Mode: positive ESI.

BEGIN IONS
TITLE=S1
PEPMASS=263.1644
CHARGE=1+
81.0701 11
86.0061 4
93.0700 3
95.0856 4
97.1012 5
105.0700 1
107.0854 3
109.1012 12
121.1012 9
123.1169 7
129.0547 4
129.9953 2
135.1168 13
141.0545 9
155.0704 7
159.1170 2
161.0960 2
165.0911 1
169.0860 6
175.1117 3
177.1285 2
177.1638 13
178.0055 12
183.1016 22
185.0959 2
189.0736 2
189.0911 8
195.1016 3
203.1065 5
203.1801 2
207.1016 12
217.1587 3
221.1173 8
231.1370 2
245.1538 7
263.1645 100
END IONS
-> Main product ions: 207.1016 C12H15O3+, 183.1016 C10H15O3+, 177.1638 C13H21+, 135.1168 C10H15+, 109.1012 C8H13+, 81.0701 C6H9+. Ion C16H23O3+, likely [M+H]+ of C16H22O3; structure open. Estimated probability 0.89. It comes off at 4.8 min.

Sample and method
The study covers: Pseudomonas, Bacillus, Melon
Acquired on: Q Exactive
Material: soil
Treatment: uninoculated control
Project: bacterized plants
Keywords: Bacterized plants
